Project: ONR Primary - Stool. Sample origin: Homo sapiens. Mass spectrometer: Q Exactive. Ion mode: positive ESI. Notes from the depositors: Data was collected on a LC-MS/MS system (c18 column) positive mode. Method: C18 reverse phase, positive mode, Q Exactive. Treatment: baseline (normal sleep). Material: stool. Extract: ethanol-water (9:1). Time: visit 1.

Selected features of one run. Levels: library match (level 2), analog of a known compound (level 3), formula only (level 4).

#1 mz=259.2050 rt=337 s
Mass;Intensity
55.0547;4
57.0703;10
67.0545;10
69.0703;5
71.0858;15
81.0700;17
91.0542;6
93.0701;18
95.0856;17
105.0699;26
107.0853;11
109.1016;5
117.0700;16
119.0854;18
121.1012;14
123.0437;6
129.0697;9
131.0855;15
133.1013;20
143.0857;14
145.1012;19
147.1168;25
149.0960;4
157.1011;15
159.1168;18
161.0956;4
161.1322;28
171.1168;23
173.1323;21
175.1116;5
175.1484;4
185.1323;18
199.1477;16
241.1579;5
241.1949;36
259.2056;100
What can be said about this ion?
Ion formula C18H27O+; adduct and structure open. Confidence 1.00.
Peak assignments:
m/z 55.0547 C4H7+
m/z 57.0703 C4H9+
m/z 67.0545 C5H7+ (C13H20O lost)
m/z 69.0703 C5H9+ (C13H18O lost)
m/z 71.0858 C5H11+ (C13H16O lost)
m/z 81.0700 C6H9+ (C12H18O lost)
m/z 91.0542 C7H7+ (C11H20O lost)
m/z 93.0701 C7H9+ (C11H18O lost)
m/z 95.0856 C7H11+ (C11H16O lost)
m/z 105.0699 C8H9+ (C10H18O lost)
m/z 107.0853 C8H11+ (C10H16O lost)
m/z 109.1016 C8H13+ (C10H14O lost)
m/z 117.0700 C9H9+ (C9H18O lost)
m/z 119.0854 C9H11+ (C9H16O lost)
m/z 121.1012 C9H13+ (C9H14O lost)
m/z 129.0697 C10H9+ (C8H18O lost)
m/z 131.0855 C10H11+ (C8H16O lost)
m/z 133.1013 C10H13+ (C8H14O lost)
m/z 143.0857 C11H11+ (C7H16O lost)
m/z 145.1012 C11H13+ (C7H14O lost)
m/z 147.1168 C11H15+ (C7H12O lost)
m/z 149.0960 C10H13O+ (C8H14 lost)
m/z 157.1011 C12H13+ (C6H14O lost)
m/z 159.1168 C12H15+ (C6H12O lost)
m/z 161.0956 C11H13O+ (C7H14 lost)
m/z 161.1322 C12H17+ (C6H10O lost)
m/z 171.1168 C13H15+ (C5H12O lost)
m/z 173.1323 C13H17+ (C5H10O lost)
m/z 175.1116 C12H15O+ (C6H12 lost)
m/z 175.1484 C13H19+ (C5H8O lost)
m/z 185.1323 C14H17+ (C4H10O lost)
m/z 199.1477 C15H19+ (C3H8O lost)
m/z 241.1949 C18H25+ (H2O lost)
m/z 259.2056 precursor

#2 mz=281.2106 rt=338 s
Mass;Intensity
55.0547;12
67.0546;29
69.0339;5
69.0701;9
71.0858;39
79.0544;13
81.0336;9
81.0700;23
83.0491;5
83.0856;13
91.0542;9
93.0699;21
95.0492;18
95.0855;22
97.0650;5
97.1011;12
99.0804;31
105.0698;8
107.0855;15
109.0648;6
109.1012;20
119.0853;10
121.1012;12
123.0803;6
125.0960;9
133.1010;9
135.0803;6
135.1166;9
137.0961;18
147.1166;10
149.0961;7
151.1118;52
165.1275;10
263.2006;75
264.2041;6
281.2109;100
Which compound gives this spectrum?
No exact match. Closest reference: FA 18:3;O2 ([M+H-H2O]+ 293.2111), shifted by -12.0000 (-C). That gives C17H29O3+. The scaffold is a hypothesis.
Peak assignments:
m/z 55.0547 C4H7+
m/z 67.0546 C5H7+
m/z 69.0339 C4H5O+
m/z 69.0701 C5H9+
m/z 71.0858 C5H11+
m/z 79.0544 C6H7+
m/z 81.0336 C5H5O+
m/z 81.0700 C6H9+
m/z 83.0491 C5H7O+ (C12H22O2 lost)
m/z 83.0856 C6H11+ (C11H18O3 lost)
m/z 91.0542 C7H7+ (C10H22O3 lost)
m/z 93.0699 C7H9+ (C10H20O3 lost)
m/z 95.0492 C6H7O+ (C11H22O2 lost)
m/z 95.0855 C7H11+ (C10H18O3 lost)
m/z 97.0650 C6H9O+ (C11H20O2 lost)
m/z 97.1011 C7H13+ (C10H16O3 lost)
m/z 99.0804 C6H11O+ (C11H18O2 lost)
m/z 105.0698 C8H9+ (C9H20O3 lost)
m/z 107.0855 C8H11+ (C9H18O3 lost)
m/z 109.0648 C7H9O+ (C10H20O2 lost)
m/z 109.1012 C8H13+ (C9H16O3 lost)
m/z 119.0853 C9H11+ (C8H18O3 lost)
m/z 121.1012 C9H13+ (C8H16O3 lost)
m/z 123.0803 C8H11O+ (C9H18O2 lost)
m/z 125.0960 C8H13O+ (C9H16O2 lost)
m/z 133.1010 C10H13+ (C7H16O3 lost)
m/z 135.0803 C9H11O+ (C8H18O2 lost)
m/z 135.1166 C10H15+ (C7H14O3 lost)
m/z 137.0961 C9H13O+ (C8H16O2 lost)
m/z 147.1166 C11H15+ (C6H14O3 lost)
m/z 149.0961 C10H13O+ (C7H16O2 lost)
m/z 151.1118 C10H15O+ (C7H14O2 lost)
m/z 165.1275 C11H17O+ (C6H12O2 lost)
m/z 263.2006 C17H27O2+ (H2O lost)
m/z 281.2109 precursor

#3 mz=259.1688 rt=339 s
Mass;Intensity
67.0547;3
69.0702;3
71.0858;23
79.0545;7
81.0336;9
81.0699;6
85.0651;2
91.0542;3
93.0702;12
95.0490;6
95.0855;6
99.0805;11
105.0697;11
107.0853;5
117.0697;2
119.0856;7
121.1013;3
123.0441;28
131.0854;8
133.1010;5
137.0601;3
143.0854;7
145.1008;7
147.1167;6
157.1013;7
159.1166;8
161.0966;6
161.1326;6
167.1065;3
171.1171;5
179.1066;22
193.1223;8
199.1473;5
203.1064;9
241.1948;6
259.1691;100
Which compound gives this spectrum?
Ion formula C17H23O2+; adduct and structure open. Confidence 0.98.
Peak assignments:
m/z 67.0547 C5H7+ (C12H16O2 lost)
m/z 69.0702 C5H9+ (C12H14O2 lost)
m/z 71.0858 C5H11+ (C12H12O2 lost)
m/z 79.0545 C6H7+ (C11H16O2 lost)
m/z 81.0336 C5H5O+ (C12H18O lost)
m/z 81.0699 C6H9+ (C11H14O2 lost)
m/z 85.0651 C5H9O+ (C12H14O lost)
m/z 91.0542 C7H7+ (C10H16O2 lost)
m/z 93.0702 C7H9+ (C10H14O2 lost)
m/z 95.0490 C6H7O+ (C11H16O lost)
m/z 95.0855 C7H11+ (C10H12O2 lost)
m/z 99.0805 C6H11O+ (C11H12O lost)
m/z 105.0697 C8H9+ (C9H14O2 lost)
m/z 107.0853 C8H11+ (C9H12O2 lost)
m/z 117.0697 C9H9+ (C8H14O2 lost)
m/z 119.0856 C9H11+ (C8H12O2 lost)
m/z 121.1013 C9H13+ (C8H10O2 lost)
m/z 123.0441 C7H7O2+ (C10H16 lost)
m/z 131.0854 C10H11+ (C7H12O2 lost)
m/z 133.1010 C10H13+ (C7H10O2 lost)
m/z 137.0601 C8H9O2+ (C9H14 lost)
m/z 143.0854 C11H11+ (C6H12O2 lost)
m/z 145.1008 C11H13+ (C6H10O2 lost)
m/z 147.1167 C11H15+ (C6H8O2 lost)
m/z 157.1013 C12H13+ (C5H10O2 lost)
m/z 159.1166 C12H15+ (C5H8O2 lost)
m/z 161.0966 C11H13O+ (C6H10O lost)
m/z 161.1326 C12H17+ (C5H6O2 lost)
m/z 167.1065 C10H15O2+ (C7H8 lost)
m/z 171.1171 C13H15+ (C4H8O2 lost)
m/z 179.1066 C11H15O2+ (C6H8 lost)
m/z 193.1223 C12H17O2+ (C5H6 lost)
m/z 199.1473 C15H19+ (C2H4O2 lost)
m/z 203.1064 C13H15O2+ (C4H8 lost)
m/z 259.1691 precursor

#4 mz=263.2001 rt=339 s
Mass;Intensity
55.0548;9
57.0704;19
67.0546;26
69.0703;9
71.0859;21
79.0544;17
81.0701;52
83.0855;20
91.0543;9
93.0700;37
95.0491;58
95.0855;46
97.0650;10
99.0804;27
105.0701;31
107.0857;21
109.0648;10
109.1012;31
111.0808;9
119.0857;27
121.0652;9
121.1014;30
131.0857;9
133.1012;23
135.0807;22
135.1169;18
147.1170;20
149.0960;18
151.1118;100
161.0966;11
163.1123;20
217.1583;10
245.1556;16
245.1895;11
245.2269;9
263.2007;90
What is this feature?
Ion formula C17H27O2+; adduct and structure open. Confidence 1.00.
Peak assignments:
m/z 55.0548 C4H7+
m/z 57.0704 C4H9+
m/z 67.0546 C5H7+ (C12H20O2 lost)
m/z 69.0703 C5H9+ (C12H18O2 lost)
m/z 71.0859 C5H11+ (C12H16O2 lost)
m/z 79.0544 C6H7+ (C11H20O2 lost)
m/z 81.0701 C6H9+ (C11H18O2 lost)
m/z 83.0855 C6H11+ (C11H16O2 lost)
m/z 91.0543 C7H7+ (C10H20O2 lost)
m/z 93.0700 C7H9+ (C10H18O2 lost)
m/z 95.0491 C6H7O+ (C11H20O lost)
m/z 95.0855 C7H11+ (C10H16O2 lost)
m/z 97.0650 C6H9O+ (C11H18O lost)
m/z 99.0804 C6H11O+ (C11H16O lost)
m/z 105.0701 C8H9+ (C9H18O2 lost)
m/z 107.0857 C8H11+ (C9H16O2 lost)
m/z 109.0648 C7H9O+ (C10H18O lost)
m/z 109.1012 C8H13+ (C9H14O2 lost)
m/z 111.0808 C7H11O+ (C10H16O lost)
m/z 119.0857 C9H11+ (C8H16O2 lost)
m/z 121.0652 C8H9O+ (C9H18O lost)
m/z 121.1014 C9H13+ (C8H14O2 lost)
m/z 131.0857 C10H11+ (C7H16O2 lost)
m/z 133.1012 C10H13+ (C7H14O2 lost)
m/z 135.0807 C9H11O+ (C8H16O lost)
m/z 135.1169 C10H15+ (C7H12O2 lost)
m/z 147.1170 C11H15+ (C6H12O2 lost)
m/z 149.0960 C10H13O+ (C7H14O lost)
m/z 151.1118 C10H15O+ (C7H12O lost)
m/z 161.0966 C11H13O+ (C6H14O lost)
m/z 163.1123 C11H15O+ (C6H12O lost)
m/z 217.1583 C15H21O+ (C2H6O lost)
m/z 245.1895 C17H25O+ (H2O lost)
m/z 263.2007 precursor

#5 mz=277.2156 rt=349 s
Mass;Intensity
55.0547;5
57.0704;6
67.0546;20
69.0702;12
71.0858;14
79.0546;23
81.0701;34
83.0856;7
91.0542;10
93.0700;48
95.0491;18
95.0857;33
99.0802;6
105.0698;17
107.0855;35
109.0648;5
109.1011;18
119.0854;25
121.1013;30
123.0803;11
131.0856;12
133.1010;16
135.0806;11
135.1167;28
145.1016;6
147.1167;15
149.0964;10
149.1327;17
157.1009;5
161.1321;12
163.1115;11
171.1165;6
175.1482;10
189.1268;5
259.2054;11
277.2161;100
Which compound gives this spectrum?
Ion formula C18H29O2+; adduct and structure open. Confidence 1.00.
Peak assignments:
m/z 55.0547 C4H7+
m/z 57.0704 C4H9+
m/z 67.0546 C5H7+
m/z 69.0702 C5H9+
m/z 71.0858 C5H11+
m/z 79.0546 C6H7+ (C12H22O2 lost)
m/z 81.0701 C6H9+ (C12H20O2 lost)
m/z 83.0856 C6H11+ (C12H18O2 lost)
m/z 91.0542 C7H7+ (C11H22O2 lost)
m/z 93.0700 C7H9+ (C11H20O2 lost)
m/z 95.0491 C6H7O+ (C12H22O lost)
m/z 95.0857 C7H11+ (C11H18O2 lost)
m/z 99.0802 C6H11O+ (C12H18O lost)
m/z 105.0698 C8H9+ (C10H20O2 lost)
m/z 107.0855 C8H11+ (C10H18O2 lost)
m/z 109.0648 C7H9O+ (C11H20O lost)
m/z 109.1011 C8H13+ (C10H16O2 lost)
m/z 119.0854 C9H11+ (C9H18O2 lost)
m/z 121.1013 C9H13+ (C9H16O2 lost)
m/z 123.0803 C8H11O+ (C10H18O lost)
m/z 131.0856 C10H11+ (C8H18O2 lost)
m/z 133.1010 C10H13+ (C8H16O2 lost)
m/z 135.0806 C9H11O+ (C9H18O lost)
m/z 135.1167 C10H15+ (C8H14O2 lost)
m/z 145.1016 C11H13+ (C7H16O2 lost)
m/z 147.1167 C11H15+ (C7H14O2 lost)
m/z 149.0964 C10H13O+ (C8H16O lost)
m/z 149.1327 C11H17+ (C7H12O2 lost)
m/z 161.1321 C12H17+ (C6H12O2 lost)
m/z 163.1115 C11H15O+ (C7H14O lost)
m/z 175.1482 C13H19+ (C5H10O2 lost)
m/z 189.1268 C13H17O+ (C5H12O lost)
m/z 259.2054 C18H27O+ (H2O lost)
m/z 277.2161 precursor

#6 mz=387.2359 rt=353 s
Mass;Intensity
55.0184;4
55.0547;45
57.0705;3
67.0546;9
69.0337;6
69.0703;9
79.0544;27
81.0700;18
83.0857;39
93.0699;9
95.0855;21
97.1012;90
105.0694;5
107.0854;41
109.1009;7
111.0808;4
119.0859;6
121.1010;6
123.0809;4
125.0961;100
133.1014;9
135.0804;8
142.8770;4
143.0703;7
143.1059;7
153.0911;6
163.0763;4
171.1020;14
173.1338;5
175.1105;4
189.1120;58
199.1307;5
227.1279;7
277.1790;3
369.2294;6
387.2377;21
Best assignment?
Ion formula C20H35O7+; adduct and structure open. Confidence 1.00.
Peak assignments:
m/z 55.0184 C3H3O+
m/z 55.0547 C4H7+
m/z 67.0546 C5H7+
m/z 69.0337 C4H5O+
m/z 69.0703 C5H9+
m/z 79.0544 C6H7+
m/z 81.0700 C6H9+
m/z 83.0857 C6H11+
m/z 93.0699 C7H9+
m/z 95.0855 C7H11+
m/z 97.1012 C7H13+
m/z 105.0694 C8H9+
m/z 107.0854 C8H11+
m/z 109.1009 C8H13+
m/z 119.0859 C9H11+
m/z 121.1010 C9H13+
m/z 123.0809 C8H11O+
m/z 125.0961 C8H13O+
m/z 133.1014 C10H13+
m/z 135.0804 C9H11O+
m/z 143.0703 C7H11O3+
m/z 143.1059 C8H15O2+
m/z 153.0911 C9H13O2+
m/z 171.1020 C9H15O3+
m/z 189.1120 C9H17O4+ (C11H18O3 lost)
m/z 227.1279 C12H19O4+ (C8H16O3 lost)
m/z 387.2377 precursor

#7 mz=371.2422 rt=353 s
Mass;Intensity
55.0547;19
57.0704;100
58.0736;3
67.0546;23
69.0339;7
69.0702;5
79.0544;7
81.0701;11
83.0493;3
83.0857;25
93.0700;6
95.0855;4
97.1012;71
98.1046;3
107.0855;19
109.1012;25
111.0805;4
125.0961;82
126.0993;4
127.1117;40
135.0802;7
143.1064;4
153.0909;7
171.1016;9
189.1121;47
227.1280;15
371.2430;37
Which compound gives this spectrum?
Best ion formula, uncertain: C20H35O6+. Confidence 0.88.
Peak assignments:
m/z 55.0547 C4H7+
m/z 57.0704 C4H9+
m/z 67.0546 C5H7+
m/z 69.0339 C4H5O+
m/z 69.0702 C5H9+
m/z 79.0544 C6H7+
m/z 81.0701 C6H9+
m/z 83.0857 C6H11+
m/z 93.0700 C7H9+
m/z 97.1012 C7H13+
m/z 107.0855 C8H11+
m/z 109.1012 C8H13+
m/z 125.0961 C8H13O+
m/z 127.1117 C8H15O+
m/z 135.0802 C9H11O+
m/z 143.1064 C8H15O2+
m/z 153.0909 C9H13O2+
m/z 171.1016 C9H15O3+
m/z 189.1121 C9H17O4+ (C11H18O2 lost)
m/z 227.1280 C12H19O4+ (C8H16O2 lost)
m/z 371.2430 precursor

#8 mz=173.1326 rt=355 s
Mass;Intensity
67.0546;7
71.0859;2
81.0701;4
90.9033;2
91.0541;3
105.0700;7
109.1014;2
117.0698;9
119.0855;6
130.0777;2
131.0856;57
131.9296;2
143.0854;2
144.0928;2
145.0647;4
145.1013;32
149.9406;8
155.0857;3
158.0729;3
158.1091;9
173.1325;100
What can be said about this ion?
Ion formula C13H17+; adduct and structure open. Confidence 1.00.
Peak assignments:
m/z 67.0546 C5H7+ (C8H10 lost)
m/z 81.0701 C6H9+ (C7H8 lost)
m/z 91.0541 C7H7+ (C6H10 lost)
m/z 105.0700 C8H9+ (C5H8 lost)
m/z 117.0698 C9H9+ (C4H8 lost)
m/z 119.0855 C9H11+ (C4H6 lost)
m/z 131.0856 C10H11+ (C3H6 lost)
m/z 143.0854 C11H11+ (C2H6 lost)
m/z 145.1013 C11H13+ (C2H4 lost)
m/z 158.1091 C12H14+•
m/z 173.1325 precursor
Structure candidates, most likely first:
1,1,6-Trimethyl-1,2-dihydronaphthalene, Cc1ccc2c(c1)C=CCC2(C)C as [M+H]+: 19%
4,6,7-trimethyl-1,2,3,4-tetrahydronaphthalen-1-ol, Cc1cc2c(cc1C)C(O)CCC2C as [M+H-H2O]+: 9%
2,2,4,7-tetramethyl-1,3-dihydroinden-1-ol, Cc1ccc(C)c2c1CC(C)(C)C2O as [M+H-H2O]+: 5%
none of these: 67%

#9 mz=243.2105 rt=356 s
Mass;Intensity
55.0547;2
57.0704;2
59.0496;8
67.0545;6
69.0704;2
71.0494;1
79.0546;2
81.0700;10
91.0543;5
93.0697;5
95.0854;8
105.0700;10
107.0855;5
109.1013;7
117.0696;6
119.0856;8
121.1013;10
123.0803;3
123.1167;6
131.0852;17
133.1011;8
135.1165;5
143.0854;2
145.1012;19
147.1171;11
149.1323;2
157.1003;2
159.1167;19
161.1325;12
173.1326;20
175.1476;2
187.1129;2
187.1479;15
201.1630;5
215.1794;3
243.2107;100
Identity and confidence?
Ion formula C18H27+; adduct and structure open. Confidence 1.00.
Peak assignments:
m/z 55.0547 C4H7+ (C14H20 lost)
m/z 57.0704 C4H9+ (C14H18 lost)
m/z 67.0545 C5H7+ (C13H20 lost)
m/z 69.0704 C5H9+ (C13H18 lost)
m/z 79.0546 C6H7+ (C12H20 lost)
m/z 81.0700 C6H9+ (C12H18 lost)
m/z 91.0543 C7H7+ (C11H20 lost)
m/z 93.0697 C7H9+ (C11H18 lost)
m/z 95.0854 C7H11+ (C11H16 lost)
m/z 105.0700 C8H9+ (C10H18 lost)
m/z 107.0855 C8H11+ (C10H16 lost)
m/z 109.1013 C8H13+ (C10H14 lost)
m/z 117.0696 C9H9+ (C9H18 lost)
m/z 119.0856 C9H11+ (C9H16 lost)
m/z 121.1013 C9H13+ (C9H14 lost)
m/z 123.1167 C9H15+ (C9H12 lost)
m/z 131.0852 C10H11+ (C8H16 lost)
m/z 133.1011 C10H13+ (C8H14 lost)
m/z 135.1165 C10H15+ (C8H12 lost)
m/z 143.0854 C11H11+ (C7H16 lost)
m/z 145.1012 C11H13+ (C7H14 lost)
m/z 147.1171 C11H15+ (C7H12 lost)
m/z 149.1323 C11H17+ (C7H10 lost)
m/z 157.1003 C12H13+ (C6H14 lost)
m/z 159.1167 C12H15+ (C6H12 lost)
m/z 161.1325 C12H17+ (C6H10 lost)
m/z 173.1326 C13H17+ (C5H10 lost)
m/z 175.1476 C13H19+ (C5H8 lost)
m/z 187.1479 C14H19+ (C4H8 lost)
m/z 201.1630 C15H21+ (C3H6 lost)
m/z 215.1794 C16H23+ (C2H4 lost)
m/z 243.2107 precursor
Structure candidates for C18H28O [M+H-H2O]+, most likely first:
CCC=CCC=CCC=CC=CC(O)CC=CCC (in silico): 4%
CCC=CCC=CC=CC(O)CC=CCC=CCC (in silico): 3%
CCC=CCC=CCC=CCC=CC=CC(O)CC (in silico): 3%
none of these: 90%

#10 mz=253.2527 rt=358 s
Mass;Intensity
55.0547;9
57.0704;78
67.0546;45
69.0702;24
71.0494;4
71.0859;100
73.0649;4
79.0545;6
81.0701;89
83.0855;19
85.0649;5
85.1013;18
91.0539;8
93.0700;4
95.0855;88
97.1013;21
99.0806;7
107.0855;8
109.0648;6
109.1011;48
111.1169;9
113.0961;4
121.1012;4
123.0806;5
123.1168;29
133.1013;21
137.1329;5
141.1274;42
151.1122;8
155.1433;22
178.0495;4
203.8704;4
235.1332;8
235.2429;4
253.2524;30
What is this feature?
Ion formula C17H33O+; adduct and structure open. Likely class: Fatty Acyls. Confidence 1.00.
Peak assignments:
m/z 55.0547 C4H7+ (C13H26O lost)
m/z 57.0704 C4H9+ (C13H24O lost)
m/z 67.0546 C5H7+ (C12H26O lost)
m/z 69.0702 C5H9+ (C12H24O lost)
m/z 71.0494 C4H7O+ (C13H26 lost)
m/z 71.0859 C5H11+ (C12H22O lost)
m/z 79.0545 C6H7+ (C11H26O lost)
m/z 81.0701 C6H9+ (C11H24O lost)
m/z 83.0855 C6H11+ (C11H22O lost)
m/z 85.0649 C5H9O+ (C12H24 lost)
m/z 85.1013 C6H13+ (C11H20O lost)
m/z 93.0700 C7H9+ (C10H24O lost)
m/z 95.0855 C7H11+ (C10H22O lost)
m/z 97.1013 C7H13+ (C10H20O lost)
m/z 99.0806 C6H11O+ (C11H22 lost)
m/z 107.0855 C8H11+ (C9H22O lost)
m/z 109.1011 C8H13+ (C9H20O lost)
m/z 111.1169 C8H15+ (C9H18O lost)
m/z 113.0961 C7H13O+ (C10H20 lost)
m/z 121.1012 C9H13+ (C8H20O lost)
m/z 123.1168 C9H15+ (C8H18O lost)
m/z 137.1329 C10H17+ (C7H16O lost)
m/z 141.1274 C9H17O+ (C8H16 lost)
m/z 155.1433 C10H19O+ (C7H14 lost)
m/z 235.2429 C17H31+ (H2O lost)
m/z 253.2524 precursor

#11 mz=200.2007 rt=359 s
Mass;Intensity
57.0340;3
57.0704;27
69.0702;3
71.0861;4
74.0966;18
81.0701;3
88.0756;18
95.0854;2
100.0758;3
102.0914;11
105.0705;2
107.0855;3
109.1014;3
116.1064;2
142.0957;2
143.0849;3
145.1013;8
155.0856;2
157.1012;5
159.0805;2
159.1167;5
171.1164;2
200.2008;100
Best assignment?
Likely formula C12H25NO ([M+H]+, ion C12H26NO+). Likely class: Fatty Acyls. Confidence 0.95.
Peak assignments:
m/z 57.0340 C3H5O+ (C9H21N lost)
m/z 57.0704 C4H9+ (C8H17NO lost)
m/z 69.0702 C5H9+ (C7H17NO lost)
m/z 71.0861 C5H11+ (C7H15NO lost)
m/z 74.0966 C4H12N+ (C8H14O lost)
m/z 81.0701 C6H9+ (C6H17NO lost)
m/z 88.0756 C4H10NO+ (C8H16 lost)
m/z 95.0854 C7H11+ (C5H15NO lost)
m/z 100.0758 C5H10NO+ (C7H16 lost)
m/z 102.0914 C5H12NO+ (C7H14 lost)
m/z 107.0855 C8H11+ (C4H15NO lost)
m/z 109.1014 C8H13+ (C4H13NO lost)
m/z 116.1064 C6H14NO+ (C6H12 lost)
m/z 200.2008 precursor
Structure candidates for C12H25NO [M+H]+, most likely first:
Dodecanamide, CCCCCCCCCCCC(N)=O: 38%
N,N-Dimethyldecanamide, CCCCCCCCCC(=O)N(C)C: 6%
none of these: 56%

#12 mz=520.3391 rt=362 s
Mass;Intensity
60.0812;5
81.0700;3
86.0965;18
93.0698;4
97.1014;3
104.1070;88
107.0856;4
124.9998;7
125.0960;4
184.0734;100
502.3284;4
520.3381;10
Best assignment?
Fragments are those of a lysophosphatidylcholine. Mass fits LPC 18:2, C26H50NO7P, as [M+H]+.
Peak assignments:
m/z 60.0812 C3H10N+
m/z 86.0965 C5H12N+
m/z 104.1070 C5H14NO+
m/z 124.9998 C2H6O4P+
m/z 184.0734 C5H15NO4P+
m/z 502.3284 C26H49NO6P+ (H2O lost)
m/z 520.3381 precursor

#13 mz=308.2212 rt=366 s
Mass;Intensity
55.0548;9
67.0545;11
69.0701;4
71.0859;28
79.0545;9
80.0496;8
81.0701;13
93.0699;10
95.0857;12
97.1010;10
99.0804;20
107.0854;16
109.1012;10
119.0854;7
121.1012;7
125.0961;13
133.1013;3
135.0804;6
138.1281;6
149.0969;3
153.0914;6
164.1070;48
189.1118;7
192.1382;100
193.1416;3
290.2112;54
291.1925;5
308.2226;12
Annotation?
Ion formula C18H30NO3+; adduct and structure open. Confidence 0.99.
Peak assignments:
m/z 55.0548 C4H7+
m/z 67.0545 C5H7+
m/z 71.0859 C5H11+
m/z 79.0545 C6H7+
m/z 80.0496 C5H6N+
m/z 81.0701 C6H9+
m/z 93.0699 C7H9+
m/z 95.0857 C7H11+
m/z 97.1010 C7H13+
m/z 99.0804 C6H11O+
m/z 107.0854 C8H11+
m/z 109.1012 C8H13+ (C10H17NO3 lost)
m/z 119.0854 C9H11+ (C9H19NO3 lost)
m/z 121.1012 C9H13+ (C9H17NO3 lost)
m/z 125.0961 C8H13O+ (C10H17NO2 lost)
m/z 135.0804 C9H11O+ (C9H19NO2 lost)
m/z 138.1281 C9H16N+ (C9H14O3 lost)
m/z 153.0914 C9H13O2+ (C9H17NO lost)
m/z 164.1070 C10H14NO+ (C8H16O2 lost)
m/z 192.1382 C12H18NO+ (C6H12O2 lost)
m/z 290.2112 C18H28NO2+ (H2O lost)
m/z 308.2226 precursor

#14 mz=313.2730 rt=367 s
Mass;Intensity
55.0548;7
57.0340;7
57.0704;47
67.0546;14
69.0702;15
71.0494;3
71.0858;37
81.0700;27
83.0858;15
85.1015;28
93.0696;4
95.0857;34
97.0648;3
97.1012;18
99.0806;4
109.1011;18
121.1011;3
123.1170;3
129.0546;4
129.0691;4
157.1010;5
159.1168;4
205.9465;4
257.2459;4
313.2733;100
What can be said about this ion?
Ion formula C19H37O3+; adduct and structure open. Possibly formed in the source. Confidence 1.00.
Peak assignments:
m/z 55.0548 C4H7+
m/z 57.0340 C3H5O+
m/z 57.0704 C4H9+
m/z 67.0546 C5H7+
m/z 69.0702 C5H9+
m/z 71.0494 C4H7O+
m/z 71.0858 C5H11+
m/z 81.0700 C6H9+
m/z 83.0858 C6H11+
m/z 85.1015 C6H13+
m/z 93.0696 C7H9+
m/z 95.0857 C7H11+
m/z 97.0648 C6H9O+
m/z 97.1012 C7H13+
m/z 99.0806 C6H11O+
m/z 109.1011 C8H13+
m/z 121.1011 C9H13+ (C10H24O3 lost)
m/z 123.1170 C9H15+ (C10H22O3 lost)
m/z 129.0546 C6H9O3+ (C13H28 lost)
m/z 159.1168 C12H15+ (C7H22O3 lost)
m/z 313.2733 precursor

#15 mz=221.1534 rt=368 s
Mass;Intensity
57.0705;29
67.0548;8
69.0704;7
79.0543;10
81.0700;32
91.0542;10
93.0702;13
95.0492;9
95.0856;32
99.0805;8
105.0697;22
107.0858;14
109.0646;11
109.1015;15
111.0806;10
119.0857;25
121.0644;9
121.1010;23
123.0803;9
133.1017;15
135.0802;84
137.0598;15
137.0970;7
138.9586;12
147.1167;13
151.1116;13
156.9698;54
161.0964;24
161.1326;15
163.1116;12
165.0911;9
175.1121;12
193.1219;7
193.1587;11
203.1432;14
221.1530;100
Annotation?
Ion formula C14H21O2+; adduct and structure open. Confidence 0.99.
Peak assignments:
m/z 57.0705 C4H9+ (C10H12O2 lost)
m/z 67.0548 C5H7+ (C9H14O2 lost)
m/z 69.0704 C5H9+ (C9H12O2 lost)
m/z 79.0543 C6H7+ (C8H14O2 lost)
m/z 81.0700 C6H9+ (C8H12O2 lost)
m/z 91.0542 C7H7+ (C7H14O2 lost)
m/z 93.0702 C7H9+ (C7H12O2 lost)
m/z 95.0492 C6H7O+ (C8H14O lost)
m/z 95.0856 C7H11+ (C7H10O2 lost)
m/z 99.0805 C6H11O+ (C8H10O lost)
m/z 105.0697 C8H9+ (C6H12O2 lost)
m/z 107.0858 C8H11+ (C6H10O2 lost)
m/z 109.0646 C7H9O+ (C7H12O lost)
m/z 109.1015 C8H13+ (C6H8O2 lost)
m/z 111.0806 C7H11O+ (C7H10O lost)
m/z 119.0857 C9H11+ (C5H10O2 lost)
m/z 121.0644 C8H9O+ (C6H12O lost)
m/z 121.1010 C9H13+ (C5H8O2 lost)
m/z 123.0803 C8H11O+ (C6H10O lost)
m/z 133.1017 C10H13+ (C4H8O2 lost)
m/z 135.0802 C9H11O+ (C5H10O lost)
m/z 137.0598 C8H9O2+ (C6H12 lost)
m/z 137.0970 C9H13O+ (C5H8O lost)
m/z 147.1167 C11H15+ (C3H6O2 lost)
m/z 151.1116 C10H15O+ (C4H6O lost)
m/z 161.0964 C11H13O+ (C3H8O lost)
m/z 161.1326 C12H17+ (C2H4O2 lost)
m/z 163.1116 C11H15O+ (C3H6O lost)
m/z 165.0911 C10H13O2+ (C4H8 lost)
m/z 175.1121 C12H15O+ (C2H6O lost)
m/z 193.1219 C12H17O2+ (C2H4 lost)
m/z 193.1587 C13H21O+ (CO lost)
m/z 203.1432 C14H19O+ (H2O lost)
m/z 221.1530 precursor

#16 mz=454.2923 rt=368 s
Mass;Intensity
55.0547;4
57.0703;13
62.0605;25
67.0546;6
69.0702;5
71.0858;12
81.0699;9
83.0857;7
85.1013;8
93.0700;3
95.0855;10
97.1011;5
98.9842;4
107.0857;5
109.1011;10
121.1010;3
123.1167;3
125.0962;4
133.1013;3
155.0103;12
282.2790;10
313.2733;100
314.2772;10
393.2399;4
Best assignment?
LPE 16:0, C21H44NO7P, [M+H]+; lysophosphatidylethanolamine by its class-specific fragments.
Peak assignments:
m/z 57.0703 C4H9+
m/z 62.0605 C2H8NO+
m/z 67.0546 C5H7+
m/z 69.0702 C5H9+
m/z 71.0858 C5H11+
m/z 81.0699 C6H9+
m/z 83.0857 C6H11+
m/z 85.1013 C6H13+
m/z 95.0855 C7H11+
m/z 97.1011 C7H13+
m/z 107.0857 C8H11+
m/z 109.1011 C8H13+
m/z 125.0962 C8H13O+
m/z 155.0103 C3H8O5P+
m/z 282.2790 C18H36NO+ (C3H9O6P lost)
m/z 313.2733 C19H37O3+ (C2H8NO4P lost)
m/z 393.2399 C19H38O6P+ (C2H7NO lost)

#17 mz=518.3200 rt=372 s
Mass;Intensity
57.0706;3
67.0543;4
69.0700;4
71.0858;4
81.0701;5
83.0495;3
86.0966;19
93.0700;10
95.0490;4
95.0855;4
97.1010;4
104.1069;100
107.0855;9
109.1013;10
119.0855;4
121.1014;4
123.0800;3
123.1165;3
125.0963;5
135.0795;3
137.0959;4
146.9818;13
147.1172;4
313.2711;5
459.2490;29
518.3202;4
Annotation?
Tentative: LPC 16:0 (C24H50NO7P, [M+Na]+).
Peak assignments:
m/z 57.0706 C4H9+
m/z 67.0543 C5H7+
m/z 69.0700 C5H9+
m/z 71.0858 C5H11+
m/z 81.0701 C6H9+
m/z 86.0966 C5H12N+
m/z 93.0700 C7H9+
m/z 95.0855 C7H11+
m/z 97.1010 C7H13+
m/z 104.1069 C5H14NO+
m/z 107.0855 C8H11+
m/z 109.1013 C8H13+
m/z 119.0855 C9H11+
m/z 121.1014 C9H13+
m/z 123.1165 C9H15+
m/z 146.9818 C2H5NaO4P+
m/z 459.2490 C21H41NaO7P+ (C3H9N lost)
m/z 518.3202 precursor

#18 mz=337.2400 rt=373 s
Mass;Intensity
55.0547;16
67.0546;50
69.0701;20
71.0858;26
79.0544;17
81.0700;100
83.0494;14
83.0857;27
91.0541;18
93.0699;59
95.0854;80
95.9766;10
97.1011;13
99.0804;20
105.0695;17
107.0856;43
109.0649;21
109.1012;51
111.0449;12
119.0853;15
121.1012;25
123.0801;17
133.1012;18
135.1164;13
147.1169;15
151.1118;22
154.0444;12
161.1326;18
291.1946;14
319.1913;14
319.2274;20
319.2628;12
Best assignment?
Not annotated.
